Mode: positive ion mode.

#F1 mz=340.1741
323.1469 [24]; 281.1374 [33] C15H21O5+; 264.1300 [12]; 263.1267 [100] C15H19O4+; 245.1165 [9] C15H17O3+; 235.1319 [51] C14H19O3+; 217.1216 [35] C14H17O2+; 207.1371 [26] C13H19O2+; 203.1055 [8] C13H15O2+; 189.1268 [13] C13H17O+
-> Ion C17H26NO6+, likely [M+NH4]+ of C17H22O6; structure open. (p = 1.00). Observed at 527 s.

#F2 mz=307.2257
307.2272 [100] C19H31O3+ precursor; 288.2175 [47]; 254.1975 [10]; 253.1943 [49] C19H25+; 197.1324 [36]; 133.1007 [40] C10H13+; 133.0646 [74] C9H9O+; 95.0858 [11] C7H11+; 83.0861 [12] C6H11+; 77.0231 [10] C2H5O3+
-> Ion C19H31O3+, likely [M+H]+ of C19H30O3; structure open. (p = 0.96). Observed at 591 s.
Possible structures for C19H30O3 [M+H]+ (probability): 0.08 Androstenetriol, CC12CCC(O)CC1=CCC1C2CCC2(C)C(O)C(O)CC12; 0.06 CC12CCC(O)CC1=CCC1C2C(O)CC2(C)C(O)CCC12; 0.05 beta-AET, CC12CCC(O)CC1=CC(O)C1C2CCC2(C)C(O)CCC12; 0.04 Androst-5-ene-3beta,17beta,19-triol, CC12CCC3C(CC=C4CC(O)CCC43CO)C1CCC2O; 0.77 other

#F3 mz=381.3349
135.1162 [13] C10H15+; 123.1168 [25] C9H15+; 121.1012 [25] C9H13+; 109.1011 [45] C8H13+; 107.0857 [13] C8H11+; 97.1013 [16] C7H13+; 95.0857 [85] C7H11+; 81.0703 [100] C6H9+; 69.0703 [10] C5H9+; 67.0547 [38] C5H7+
-> The ion is C24H45O3+. Class: Fatty Acyls. (p = 0.99). Observed at 575 s.

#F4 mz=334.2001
317.1737 [49] C19H25O4+; 316.1974 [19]; 315.1931 [42]; 299.1630 [77] C19H23O3+; 287.1992 [41]; 270.1926 [16]; 269.1888 [36]; 253.1576 [100] C18H21O+; 211.1473 [20] C16H19+; 171.1158 [22] C13H15+
-> Ion C19H28NO4+, likely [M+NH4]+ of C19H24O4; structure open. (p = 0.93). Observed at 513 s.
Possible structures for C19H24O4 [M+NH4]+ (probability): 0.35 CC(=O)c1ccc2c(c1)C(O)CC1C(C)(C(=O)O)CCCC21C; 0.65 other

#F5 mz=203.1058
203.1068 [5] C13H15O2+ precursor; 175.1112 [31] C12H15O+; 161.0592 [18] C10H9O2+; 157.1007 [15] C12H13+; 138.0546 [4]; 134.0676 [7]; 133.0644 [100] C9H9O+; 117.0697 [20] C9H9+; 115.0540 [44] C9H7+; 95.0857 [3]
-> The ion is C13H15O2+. (p = 1.00). Observed at 514 s.

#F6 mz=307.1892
307.1898 [22] C18H27O4+ precursor; 289.1793 [75] C18H25O3+; 261.1841 [45] C17H25O2+; 243.1732 [100] C17H23O+; 229.1578 [16] C16H21O+; 225.1643 [20] C17H21+; 215.1797 [21] C16H23+; 131.0855 [19] C10H11+; 109.1014 [22] C8H13+; 95.0859 [19] C7H11+
-> The ion is C18H27O4+. (p = 1.00). Observed at 510 s.

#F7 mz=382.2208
347.1830 [19]; 329.1740 [31] C20H25O4+; 319.1902 [21] C19H27O4+; 301.1785 [96] C19H25O3+; 283.1682 [100] C19H23O2+; 273.1832 [40]; 257.1904 [33] C18H25O+; 255.1730 [74] C18H23O+; 213.1268 [18]; 107.0855 [20] C8H11+
-> Ion C20H32NO6+, likely [M+NH4]+ of C20H28O6; structure open. (p = 0.99). Observed at 514 s.
Possible structures for C20H28O6 [M+NH4]+ (probability): 0.09 C=C1CC2(C=O)CC1(O)CCC2C1(C)CCCC(C)(C(=O)O)C1C(=O)O; 0.04 C=C1CCC2C(C)(C(=O)O)CCCC2(C)C1CCC(=CC(=O)O)C(=O)O; 0.87 other

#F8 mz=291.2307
213.1629 [33] C16H21+; 199.1477 [34]; 185.1328 [29]; 173.1322 [69] C13H17+; 159.1164 [78] C12H15+; 133.1009 [100] C10H13+; 133.0647 [42] C9H9O+; 131.0851 [36] C10H11+; 117.0699 [32] C9H9+; 109.1011 [50] C8H13+
-> Ion C19H31O2+, likely [M+H]+ of C19H30O2; structure open. (p = 0.98). Observed at 573 s.

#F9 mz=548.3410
337.2719 [81] C21H37O3+; 263.2363 [89] C18H31O+; 245.2257 [100] C18H29+; 163.1481 [37] C12H19+; 123.1167 [42] C9H15+; 121.1009 [41] C9H13+; 109.1013 [66] C8H13+; 95.0857 [85] C7H11+; 81.0702 [100] C6H9+; 67.0548 [48] C5H7+
-> Ion C27H50NO10+, likely [M+NH4]+ of C27H46O10; structure open. (p = 0.91). Observed at 588 s.

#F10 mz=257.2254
215.1793 [29] C16H23+; 187.1474 [100] C14H19+; 173.1324 [43] C13H17+; 159.1165 [49] C12H15+; 153.0184 [23]; 145.1008 [71] C11H13+; 133.1011 [19] C10H13+; 131.0855 [26] C10H11+; 131.0489 [23]; 117.0699 [16] C9H9+
-> The ion is C19H29+. (p = 0.98). Observed at 561 s.

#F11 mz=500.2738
457.2321 [11] C21H39NaO7P+; 359.2557 [13] C21H36NaO3+; 338.2782 [14]; 337.2722 [100]; 164.0079 [51] C2H8NNaO4P+; 120.9662 [52]; 95.0856 [5] C7H11+; 81.0703 [5] C6H9+; 69.0704 [3]; 67.0546 [4]
-> Lipid LPE 18:2 (C23H44NO7P, [M+Na]+); chains and positions are not fixed. (p = 0.90). Observed at 541 s.

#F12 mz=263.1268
263.1277 [10] C15H19O4+ precursor; 217.1578 [63]; 199.1472 [26]; 175.1111 [32] C12H15O+; 161.0592 [28] C10H9O2+; 159.1165 [4] C12H15+; 157.1009 [21] C12H13+; 133.0644 [100] C9H9O+; 117.0697 [18] C9H9+; 115.0540 [42] C9H7+
-> Ion C15H19O4+, likely [M+H]+ of C15H18O4; structure open. (p = 0.96). Observed at 513 s.

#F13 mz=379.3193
361.3081 [79] C24H41O2+; 149.1319 [57] C11H17+; 135.1168 [48] C10H15+; 121.1011 [65] C9H13+; 109.1012 [62] C8H13+; 107.0856 [50] C8H11+; 95.0858 [100] C7H11+; 93.0702 [49] C7H9+; 81.0703 [97] C6H9+; 67.0548 [64] C5H7+
-> The ion is C24H43O3+. (p = 0.98). Observed at 532 s.

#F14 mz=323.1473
281.1378 [20] C15H21O5+; 263.1267 [100] C15H19O4+; 245.1155 [11]; 235.1317 [52] C14H19O3+; 217.1214 [64] C14H17O2+; 207.1370 [45] C13H19O2+; 203.1062 [17] C13H15O2+; 189.1267 [39] C13H17O+; 175.1110 [18] C12H15O+; 81.0702 [12] C6H9+
-> Ion C17H23O6+, likely [M+H]+ of C17H22O6; structure open. (p = 0.93). Observed at 527 s.

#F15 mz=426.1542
240.0762 [5] C13H10N3O2+; 229.0786 [3]; 228.0760 [31] C12H10N3O2+; 200.0898 [7]; 199.0861 [100] C12H11N2O+; 172.0948 [3]; 171.0911 [45] C11H11N2+; 139.0580 [3]; 138.0545 [6] C7H8NO2+; 91.0545 [1]
-> The ion is C24H20N5O3+. (p = 1.00). Observed at 510 s.

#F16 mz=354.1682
307.1191 [49] C19H17NO3+•; 301.2156 [20]; 295.1320 [100] C19H19O3+; 280.1340 [22] C18H18NO2+; 280.1086 [56] C18H16O3+•; 265.1102 [32] C17H15NO2+•; 264.1130 [35] C18H16O2+•; 263.1057 [68] C18H15O2+; 249.1149 [19] C17H15NO+•; 199.1071 [39]
-> The ion is C21H24NO4+. Class: Aporphines. (p = 1.00). Observed at 545 s.

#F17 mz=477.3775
377.3384 [54]; 336.2604 [36]; 335.2566 [94]; 121.1009 [49] C9H13+; 109.1012 [55] C8H13+; 107.0854 [33] C8H11+; 95.0857 [100] C7H11+; 93.0701 [30] C7H9+; 81.0703 [98] C6H9+; 67.0547 [60] C5H7+
-> Ion C26H53O7+, likely [M+H]+ of C26H52O7; structure open. (p = 0.90). Observed at 530 s.

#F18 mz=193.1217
193.1217 [100] C12H17O2+ precursor; 147.1163 [1] C11H15+; 123.0438 [25] C7H7O2+; 119.0488 [2] C8H7O+; 111.0440 [2] C6H7O2+; 105.0698 [2] C8H9+; 95.0493 [14] C6H7O+; 79.0545 [2] C6H7+; 67.0547 [2] C5H7+; 59.0497 [2]
-> Level 3: related to the [M+H]+ ion of 4-(4-Hydroxyphenyl)butan-2-one, CC(=O)CCc1ccc(O)cc1, with +C2H4 (+28.0313 Da). (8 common, 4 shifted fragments) Likely C12H16O2, observed as [M+H]+. Treat the relationship as a lead only. Observed at 568 s.

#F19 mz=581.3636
395.2646 [13] C20H35N4O4+; 367.2697 [6]; 296.1951 [51]; 282.1800 [100] C14H24N3O3+; 211.1435 [28] C11H19N2O2+; 197.1274 [32] C10H17N2O2+; 183.1488 [34] C10H19N2O+; 169.1327 [28] C9H17N2O+; 70.0656 [19] C4H8N+; 58.0656 [13] C3H8N+
-> Ion C28H49N6O7+, likely [M+H]+ of C28H48N6O7; structure open. (p = 0.97). Observed at 517 s.

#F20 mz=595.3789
536.1235 [6]; 409.2796 [5] C21H37N4O4+; 297.1996 [9]; 296.1955 [100]; 211.1433 [48] C11H19N2O2+; 187.1070 [8] C8H15N2O3+; 183.1485 [53] C10H19N2O+; 86.0967 [5] C5H12N+; 70.0655 [16] C4H8N+; 58.0658 [11] C3H8N+
-> Ion C29H51N6O7+, likely [M+H]+ of C29H50N6O7; structure open. (p = 0.95). Observed at 522 s.

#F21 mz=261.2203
261.2206 [14] C18H29O+ precursor; 219.1376 [41]; 173.1318 [100] C13H17+; 159.1170 [24] C12H15+; 145.1005 [58] C11H13+; 133.1008 [11] C10H13+; 131.0855 [31] C10H11+; 121.1013 [10] C9H13+; 117.0696 [98] C9H9+; 95.0859 [11] C7H11+
-> The ion is C18H29O+. (p = 1.00). Observed at 587 s.

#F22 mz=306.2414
288.2189 [11]; 287.2213 [29]; 253.1939 [90] C19H25+; 211.1472 [32] C16H19+; 197.1317 [55]; 185.1315 [11]; 159.1164 [13] C12H15+; 155.0852 [18] C12H11+; 133.1007 [48] C10H13+; 133.0644 [100] C9H9O+
-> Ion C19H32NO2+, likely [M+NH4]+ of C19H28O2; structure open. (p = 0.97). Observed at 586 s.

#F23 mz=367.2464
333.2422 [36]; 305.2114 [33] C19H29O3+; 293.2104 [100] C18H29O3+; 287.2014 [31] C19H27O2+; 123.1169 [34] C9H15+; 109.1014 [23] C8H13+; 107.0859 [24] C8H11+; 95.0860 [23] C7H11+; 81.0704 [24] C6H9+; 71.0862 [30] C5H11+
-> The ion is C21H35O5+. (p = 0.95). Observed at 543 s.

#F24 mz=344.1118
300.2881 [6]; 282.2778 [8]; 240.2315 [3]; 232.0675 [9]; 231.0644 [100] C13H11O4+; 230.0805 [38] C13H12NO3+; 185.0592 [3]; 115.0388 [3]; 88.0760 [10] C4H10NO+; 60.0450 [10] C2H6NO+
-> Ion C18H18NO6+, likely [M+H]+ of C18H17NO6; structure open. Class: Pyrans. (p = 0.90). Observed at 512 s.
Possible structures for C18H17NO6 [M+H]+ (probability): 0.52 Pestalamide A, CC(CC(=O)NC(=O)c1coc(Cc2ccccc2)cc1=O)C(=O)O; 0.03 CC(CC(=O)O)C(=O)NC(=O)c1coc(Cc2ccccc2)cc1=O (in silico); 0.45 other

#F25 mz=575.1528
575.1536 [54] C31H27O11+ precursor; 560.1275 [14]; 557.1429 [11] C31H25O10+; 518.1147 [17]; 517.1128 [100] C28H21O10+; 502.0884 [21] C27H18O10+•; 491.1320 [31] C27H23O9+; 476.1104 [13] C26H20O9+•; 149.0233 [14] C8H5O3+; 136.0752 [4]
-> Ion C31H27O11+, likely [M+H]+ of C31H26O11; structure open. (p = 0.97). Observed at 532 s.
Possible structures for C31H26O11 [M+H]+ (probability): 0.12 Aurasperone F, COc1cc(OC)c2c(O)c3c(=O)cc(C)oc3c(-c3c(O)cc4cc5c(c(O)c4c3OC)C(=O)CC(C)(O)O5)c2c1; 0.05 Teratopyrone B, COc1cc(OC)c2c(O)c3c(=O)cc(C)oc3c(-c3c(OC)cc4cc5c(c(O)c4c3O)C(=O)CC(C)(O)O5)c2c1; 0.05 COc1cc(OC)c2c(O)c3c(c(-c4c(O)cc5cc(O)c6c(=O)cc(C)oc6c5c4OC)c2c1)OC(C)(O)CC3=O; 0.05 Nigerasperone C, COc1cc(OC)c2c(O)c3c(c(-c4c(OC)c5c(O)c6c(O)cc(C)oc6cc5cc4=O)c2c1)OC(C)(O)CC3=O; 0.73 other

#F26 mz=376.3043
358.2928 [6]; 340.2851 [13] C20H38NO3+; 312.2896 [14] C19H38NO2+; 310.2739 [14] C19H36NO2+; 167.1067 [6] C10H15O2+; 118.0499 [100] C4H8NO3+; 95.0860 [15] C7H11+; 76.0398 [5] C2H6NO2+; 72.0450 [34] C3H6NO+; 67.0548 [5] C5H7+
-> The ion is C20H42NO5+. (p = 1.00). Observed at 529 s.

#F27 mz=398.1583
351.1084 [66] C20H17NO5+•; 339.1219 [30] C20H19O5+; 324.0945 [35]; 309.1001 [45] C18H15NO4+•; 308.1024 [84]; 307.0951 [100] C19H15O4+; 135.1170 [20] C10H15+; 121.1016 [20] C9H13+; 95.0860 [28] C7H11+; 81.0704 [33] C6H9+
-> Ion C22H24NO6+, likely [M+H]+ of C22H23NO6; structure open. (p = 0.91). Observed at 542 s.

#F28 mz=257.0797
257.0796 [100] C15H13O4+ precursor; 215.0700 [1] C13H11O3+; 199.1102 [7]; 197.1306 [2]; 171.1158 [2]; 171.0281 [1]; 163.0745 [3]; 153.0176 [35] C7H5O4+; 151.0383 [1] C8H7O3+; 131.0487 [24] C9H7O+
-> Level 3: C15H12O4 | [M+H]+ | Pinocembrin or isomer | O=C1CC(c2ccccc2)Oc2cc(O)cc(O)c21. Observed at 546 s.

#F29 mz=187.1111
187.1111 [100] C13H15O+ precursor; 159.1169 [6] C12H15+; 145.0640 [11] C10H9O+; 117.0699 [15] C9H9+; 109.1014 [4]; 81.0702 [3] C6H9+; 75.0263 [4]; 74.0680 [2]; 69.0452 [14]; 67.0549 [3] C5H7+
-> The ion is C13H15O+. May be an in-source fragment. (p = 0.97). Observed at 581 s.

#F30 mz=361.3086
361.3075 [100] C24H41O2+ precursor; 135.1162 [64] C10H15+; 121.1009 [87] C9H13+; 109.1011 [41] C8H13+; 107.0854 [61] C8H11+; 95.0857 [60] C7H11+; 93.0701 [64] C7H9+; 81.0702 [68] C6H9+; 79.0546 [34] C6H7+; 67.0547 [51] C5H7+
-> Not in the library, but it fragments like FA 18:4 ethyl ester offset by +56.0626 = +C4H8. 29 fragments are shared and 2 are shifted. Formula C24H40O2, [M+H]+. Suggests C4H8 more (longer chain). The formula is firmer than the structure. Observed at 533 s.

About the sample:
Organisms in the study include: Bacteria, Fungi
Acquired on: Q Exactive Plus
Sample: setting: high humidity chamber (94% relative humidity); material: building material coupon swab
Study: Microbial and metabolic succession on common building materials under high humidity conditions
Tags: metabolomics, built environment
